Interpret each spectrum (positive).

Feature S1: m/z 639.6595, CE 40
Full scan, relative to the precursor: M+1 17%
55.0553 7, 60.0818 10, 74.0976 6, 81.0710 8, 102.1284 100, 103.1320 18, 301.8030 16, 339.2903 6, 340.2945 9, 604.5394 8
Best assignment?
Unassigned. RT 7.1 min.

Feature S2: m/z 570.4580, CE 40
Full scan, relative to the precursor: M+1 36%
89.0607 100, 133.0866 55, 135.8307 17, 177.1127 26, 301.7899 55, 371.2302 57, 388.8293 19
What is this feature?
Ion C29H64NO9+, likely [M+NH4]+ of C29H60O9; structure open. Estimated probability 0.91. RT 6.6 min.
Assigned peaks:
- 371.2302: C16H35O9+
- 177.1127: C8H17O4+
- 133.0866: C6H13O3+
- 89.0607: C4H9O2+
Structure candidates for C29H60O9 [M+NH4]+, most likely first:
- CCCCCCCCCCCC(C)OCCOCCOCCOCCOCCOCCOCCOCCO, p=0.26
- CCCCCCCCCCCCCOCCOCCOCCOCCOCCOCCOCCOCCO, p=0.14
- CCCCCCCCCCC(CC)OCCOCCOCCOCCOCCOCCOCCOCCO (in silico), p=0.04
- CCCCCCC(CCCCCC)OCCOCCOCCOCCOCCOCCOCCOCCO (in silico), p=0.03
- none of these, p=0.53

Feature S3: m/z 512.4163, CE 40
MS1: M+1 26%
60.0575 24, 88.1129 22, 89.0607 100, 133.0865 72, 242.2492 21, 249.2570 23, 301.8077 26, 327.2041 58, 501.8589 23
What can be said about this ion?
Composition C26H58NO8+; not identified further. Likely class: Organooxygen compounds. Estimated probability 0.99. RT 9.3 min.
Assigned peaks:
- 327.2041: C14H31O8+
- 242.2492: C15H32NO+
- 133.0865: C6H13O3+
- 89.0607: C4H9O2+

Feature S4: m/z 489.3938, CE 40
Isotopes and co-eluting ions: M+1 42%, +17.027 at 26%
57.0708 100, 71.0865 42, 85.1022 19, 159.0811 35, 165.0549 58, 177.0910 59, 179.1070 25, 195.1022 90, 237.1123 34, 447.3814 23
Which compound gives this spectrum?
Composition C31H53O4+; not identified further. Estimated probability 0.95. RT 6.9 min.
Assigned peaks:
- 195.1022: C11H15O3+
- 179.1070: C11H15O2+
- 165.0549: C9H9O3+
- 159.0811: C11H11O+
- 85.1022: C6H13+
- 71.0865: C5H11+
- 57.0708: C4H9+

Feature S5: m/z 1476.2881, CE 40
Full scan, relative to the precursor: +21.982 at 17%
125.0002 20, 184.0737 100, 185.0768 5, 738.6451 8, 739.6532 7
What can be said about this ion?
Unassigned. RT 4.9 min.

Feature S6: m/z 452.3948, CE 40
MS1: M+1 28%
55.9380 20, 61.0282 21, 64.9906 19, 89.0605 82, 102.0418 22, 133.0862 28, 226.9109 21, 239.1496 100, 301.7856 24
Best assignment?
Ion C24H54NO6+, likely [M+NH4]+ of C24H50O6; structure open. Estimated probability 0.90. RT 4.8 min.
Assigned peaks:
- 239.1496: C10H23O6+
- 61.0282: C2H5O2+
Structure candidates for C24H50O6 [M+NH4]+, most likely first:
- CCCCCCCCCCCCCCOCCOCCOCCOCCOCCO, p=0.51
- none of these, p=0.49

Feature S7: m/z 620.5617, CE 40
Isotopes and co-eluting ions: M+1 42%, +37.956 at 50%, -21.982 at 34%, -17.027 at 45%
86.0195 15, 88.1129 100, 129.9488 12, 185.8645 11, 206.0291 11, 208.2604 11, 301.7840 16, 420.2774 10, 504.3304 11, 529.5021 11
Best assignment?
Composition C39H74NO4+; not identified further. This ion alone may not settle the call. Estimated probability 0.93. RT 6.8 min.
Assigned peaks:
- 529.5021: C36H65O2+ loss of C3H9NO2
- 88.1129: C5H14N+

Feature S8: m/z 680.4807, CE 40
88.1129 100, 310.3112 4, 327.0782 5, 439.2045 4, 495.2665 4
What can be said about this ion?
Composition C42H67NO4P+; not identified further. This ion alone may not settle the call. Estimated probability 0.98. RT 7.4 min.

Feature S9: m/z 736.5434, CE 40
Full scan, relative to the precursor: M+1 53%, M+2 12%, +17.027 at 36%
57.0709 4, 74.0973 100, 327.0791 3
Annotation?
Unassigned. RT 6.1 min.

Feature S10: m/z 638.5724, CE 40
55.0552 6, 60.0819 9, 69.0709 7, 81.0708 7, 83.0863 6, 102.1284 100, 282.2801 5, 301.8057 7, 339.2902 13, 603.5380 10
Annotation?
Composition C39H76NO5+; not identified further. Likely class: Glycerolipids. Estimated probability 1.00. RT 7.8 min.
Assigned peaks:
- 603.5380: C39H71O4+ loss of H2O + NH3
- 282.2801: C18H36NO+
- 83.0863: C6H11+
- 81.0708: C6H9+
- 69.0709: C5H9+
- 55.0552: C4H7+

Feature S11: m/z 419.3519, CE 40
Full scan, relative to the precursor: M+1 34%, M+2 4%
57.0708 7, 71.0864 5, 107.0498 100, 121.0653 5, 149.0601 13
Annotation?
Composition C27H47O3+; not identified further. Estimated probability 1.00. RT 7.0 min.
Assigned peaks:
- 149.0601: C9H9O2+
- 121.0653: C8H9O+
- 107.0498: C7H7O+
- 71.0864: C5H11+
- 57.0708: C4H9+

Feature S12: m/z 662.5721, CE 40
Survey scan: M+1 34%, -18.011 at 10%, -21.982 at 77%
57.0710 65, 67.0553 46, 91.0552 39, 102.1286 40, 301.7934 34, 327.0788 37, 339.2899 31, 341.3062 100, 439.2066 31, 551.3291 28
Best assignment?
Composition C41H76NO5+; not identified further. Estimated probability 0.99. RT 8.4 min.
Assigned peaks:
- 341.3062: C21H41O3+
- 91.0552: C7H7+
- 67.0553: C5H7+
- 57.0710: C4H9+

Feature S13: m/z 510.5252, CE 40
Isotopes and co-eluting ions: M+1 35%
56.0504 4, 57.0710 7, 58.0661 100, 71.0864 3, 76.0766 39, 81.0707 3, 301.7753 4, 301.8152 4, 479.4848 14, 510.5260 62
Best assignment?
Ion C33H68NO2+, likely [M+H]+ of C33H67NO2; structure open. Likely class: Fatty Acyls. Estimated probability 0.99. RT 6.5 min.
Assigned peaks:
- 510.5260: C33H68NO2+ (precursor)
- 479.4848: C32H63O2+ loss of CH5N
- 76.0766: C3H10NO+
- 58.0661: C3H8N+
- 57.0710: C4H9+

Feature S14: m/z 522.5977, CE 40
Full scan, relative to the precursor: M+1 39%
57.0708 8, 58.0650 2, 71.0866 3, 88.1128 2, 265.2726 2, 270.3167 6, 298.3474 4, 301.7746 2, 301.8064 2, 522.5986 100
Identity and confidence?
Composition C36H76N+; not identified further. Likely class: Organonitrogen compounds. Estimated probability 1.00. RT 5.6 min.
Assigned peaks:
- 522.5986: C36H76N+ (precursor)
- 270.3167: C18H40N+
- 88.1128: C5H14N+
- 71.0866: C5H11+
- 58.0650: C3H8N+
- 57.0708: C4H9+

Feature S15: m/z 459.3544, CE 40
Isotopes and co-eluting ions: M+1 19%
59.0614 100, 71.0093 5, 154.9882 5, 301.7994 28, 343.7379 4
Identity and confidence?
No annotation. RT 5.0 min.

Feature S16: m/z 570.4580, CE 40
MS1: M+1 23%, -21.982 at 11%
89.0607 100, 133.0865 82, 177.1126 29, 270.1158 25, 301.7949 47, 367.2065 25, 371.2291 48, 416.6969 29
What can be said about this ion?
Ion C29H64NO9+, likely [M+NH4]+ of C29H60O9; structure open. Likely class: Organooxygen compounds. Estimated probability 0.91. RT 7.2 min.
Assigned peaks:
- 371.2291: C16H35O9+
- 177.1126: C8H17O4+
- 133.0865: C6H13O3+
- 89.0607: C4H9O2+
Structure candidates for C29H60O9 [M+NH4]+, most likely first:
- CCCCCCCCCCCC(C)OCCOCCOCCOCCOCCOCCOCCOCCO, p=0.26
- CCCCCCCCCCCCCOCCOCCOCCOCCOCCOCCOCCOCCO, p=0.14
- CCCCCCCCCCC(CC)OCCOCCOCCOCCOCCOCCOCCOCCO (in silico), p=0.04
- CCCCCCC(CCCCCC)OCCOCCOCCOCCOCCOCCOCCOCCO (in silico), p=0.03
- none of these, p=0.53

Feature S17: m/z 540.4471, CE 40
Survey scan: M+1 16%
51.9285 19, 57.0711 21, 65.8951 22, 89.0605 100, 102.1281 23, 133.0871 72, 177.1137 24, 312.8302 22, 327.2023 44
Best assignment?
Composition C28H62NO8+; not identified further. Estimated probability 0.98. RT 7.3 min.
Assigned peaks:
- 57.0711: C4H9+

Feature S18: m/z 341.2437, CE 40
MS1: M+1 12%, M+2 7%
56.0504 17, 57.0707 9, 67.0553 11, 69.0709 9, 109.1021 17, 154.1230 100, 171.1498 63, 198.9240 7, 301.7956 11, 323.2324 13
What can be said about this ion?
Composition C18H33N2O4+; not identified further. Estimated probability 0.95. RT 4.9 min.
Assigned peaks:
- 171.1498: C9H19N2O+
- 154.1230: C9H16NO+
- 109.1021: C8H13+
- 69.0709: C5H9+
- 67.0553: C5H7+
- 57.0707: C4H9+
- 56.0504: C3H6N+

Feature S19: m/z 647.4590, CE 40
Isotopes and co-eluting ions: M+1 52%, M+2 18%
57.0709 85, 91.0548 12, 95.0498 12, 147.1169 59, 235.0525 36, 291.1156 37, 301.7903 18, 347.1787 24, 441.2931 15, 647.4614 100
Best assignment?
Ion C42H64O3P+, likely [M+H]+ of C42H63O3P; structure open. Estimated probability 0.94. RT 7.7 min.
Assigned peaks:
- 647.4614: C42H64O3P+ (precursor)
- 347.1787: C20H28O3P+
- 291.1156: C16H20O3P+
- 235.0525: C12H12O3P+
- 147.1169: C11H15+
- 91.0548: C7H7+
- 57.0709: C4H9+
Structure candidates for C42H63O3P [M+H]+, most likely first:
- Irgafos 168, CC(C)(C)c1ccc(OP(Oc2ccc(C(C)(C)C)cc2C(C)(C)C)Oc2ccc(C(C)(C)C)cc2C(C)(C)C)c(C(C)(C)C)c1, p=0.30
- tris(3,5-ditert-butylphenyl) phosphite, CC(C)(C)c1cc(OP(Oc2cc(C(C)(C)C)cc(C(C)(C)C)c2)Oc2cc(C(C)(C)C)cc(C(C)(C)C)c2)cc(C(C)(C)C)c1, p=0.07
- none of these, p=0.63

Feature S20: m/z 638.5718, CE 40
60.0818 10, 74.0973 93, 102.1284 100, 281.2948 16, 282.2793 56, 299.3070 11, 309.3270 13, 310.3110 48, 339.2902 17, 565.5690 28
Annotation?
Composition C39H76NO5+; not identified further. Estimated probability 0.98. RT 6.6 min.

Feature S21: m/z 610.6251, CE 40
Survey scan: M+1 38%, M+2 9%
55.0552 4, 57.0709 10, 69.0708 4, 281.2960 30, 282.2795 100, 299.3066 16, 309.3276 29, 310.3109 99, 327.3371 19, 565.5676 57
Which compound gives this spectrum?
Unknown. RT 6.7 min.

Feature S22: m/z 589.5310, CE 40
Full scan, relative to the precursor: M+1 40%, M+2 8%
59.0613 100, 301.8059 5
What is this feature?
Composition C37H69N2O3+; not identified further. This ion alone may not settle the call. Estimated probability 0.97. RT 7.0 min.
Assigned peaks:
- 59.0613: C2H7N2+

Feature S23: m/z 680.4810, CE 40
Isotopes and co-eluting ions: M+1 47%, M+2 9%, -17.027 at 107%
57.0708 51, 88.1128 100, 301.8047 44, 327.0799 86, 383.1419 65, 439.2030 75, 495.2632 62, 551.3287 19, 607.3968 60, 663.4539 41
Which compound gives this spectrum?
Composition C42H67NO4P+; not identified further. This ion alone may not settle the call. Estimated probability 0.97. RT 8.5 min.
Assigned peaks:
- 607.3968: C38H56O4P+ loss of C4H11N
- 383.1419: C22H24O4P+
- 327.0799: C18H16O4P+
- 57.0708: C4H9+

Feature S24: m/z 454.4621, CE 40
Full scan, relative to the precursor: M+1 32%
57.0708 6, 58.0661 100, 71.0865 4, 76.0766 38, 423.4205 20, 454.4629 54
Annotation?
Ion C29H60NO2+, likely [M+H]+ of C29H59NO2; structure open. Likely class: Fatty Acyls. Estimated probability 0.99. RT 5.1 min.
Assigned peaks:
- 454.4629: C29H60NO2+ (precursor)
- 76.0766: C3H10NO+
- 71.0865: C5H11+
- 58.0661: C3H8N+
- 57.0708: C4H9+

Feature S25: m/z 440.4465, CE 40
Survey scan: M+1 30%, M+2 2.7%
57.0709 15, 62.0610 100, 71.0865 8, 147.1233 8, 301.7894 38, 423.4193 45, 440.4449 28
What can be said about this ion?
Ion C28H58NO2+, likely [M+H]+ of C28H57NO2; structure open. Likely class: Organonitrogen compounds. Estimated probability 0.95. RT 5.1 min.
Assigned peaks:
- 440.4449: C28H58NO2+ (precursor)
- 71.0865: C5H11+
- 62.0610: C2H8NO+
- 57.0709: C4H9+
Structure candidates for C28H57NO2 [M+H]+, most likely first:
- NAE 26:0, CCCCCCCCCCCCCCCCCCCCCCCCCC(=O)NCCO, p=0.49
- none of these, p=0.51

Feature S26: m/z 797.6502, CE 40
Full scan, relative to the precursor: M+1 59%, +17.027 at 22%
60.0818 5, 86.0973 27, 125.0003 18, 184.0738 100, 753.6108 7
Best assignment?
Composition C46H90N2O6P+; not identified further. Likely class: Sphingolipids. Estimated probability 0.98. RT 5.3 min.
Assigned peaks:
- 184.0738: C5H15NO4P+
- 125.0003: C2H6O4P+
- 86.0973: C5H12N+
- 60.0818: C3H10N+

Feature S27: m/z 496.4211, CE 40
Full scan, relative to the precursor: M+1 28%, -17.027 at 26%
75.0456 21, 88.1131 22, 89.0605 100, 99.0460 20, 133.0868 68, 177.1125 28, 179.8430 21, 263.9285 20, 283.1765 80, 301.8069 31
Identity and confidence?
Composition C26H58NO7+; not identified further. Estimated probability 0.92. RT 8.0 min.
Assigned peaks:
- 283.1765: C12H27O7+

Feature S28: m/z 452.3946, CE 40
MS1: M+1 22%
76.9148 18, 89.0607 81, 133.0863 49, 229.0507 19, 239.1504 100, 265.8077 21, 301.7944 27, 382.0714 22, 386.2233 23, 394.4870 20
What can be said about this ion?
Ion C24H54NO6+, likely [M+NH4]+ of C24H50O6; structure open. Likely class: Organooxygen compounds. Estimated probability 0.93. RT 5.6 min.
Assigned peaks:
- 239.1504: C10H23O6+
Structure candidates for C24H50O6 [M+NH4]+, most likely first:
- CCCCCCCCCCCCCCOCCOCCOCCOCCOCCO, p=0.51
- none of these, p=0.49

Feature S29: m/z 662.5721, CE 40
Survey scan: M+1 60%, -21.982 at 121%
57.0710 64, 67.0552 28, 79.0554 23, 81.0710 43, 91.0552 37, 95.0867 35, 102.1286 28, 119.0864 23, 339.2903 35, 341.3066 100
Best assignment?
Composition C41H76NO5+; not identified further. Likely class: Glycerolipids. Estimated probability 0.95. RT 9.5 min.
Assigned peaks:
- 341.3066: C21H41O3+
- 119.0864: C9H11+
- 95.0867: C7H11+
- 91.0552: C7H7+
- 81.0710: C6H9+
- 79.0554: C6H7+
- 67.0552: C5H7+
- 57.0710: C4H9+

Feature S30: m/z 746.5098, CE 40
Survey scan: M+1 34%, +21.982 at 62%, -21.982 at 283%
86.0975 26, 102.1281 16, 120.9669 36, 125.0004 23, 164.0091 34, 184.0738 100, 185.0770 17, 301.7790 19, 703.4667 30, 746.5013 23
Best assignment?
Composition C41H74NNaO7P+; not identified further. Likely class: Glycerophospholipids. This ion alone may not settle the call. Estimated probability 0.94. RT 5.5 min.
Assigned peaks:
- 164.0091: C2H8NNaO4P+
- 102.1281: C6H16N+
- 86.0975: C5H12N+

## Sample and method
Mass spectrometer: Thermo Q Exactive HF hybrid Orbitrap
Run type: blank
Data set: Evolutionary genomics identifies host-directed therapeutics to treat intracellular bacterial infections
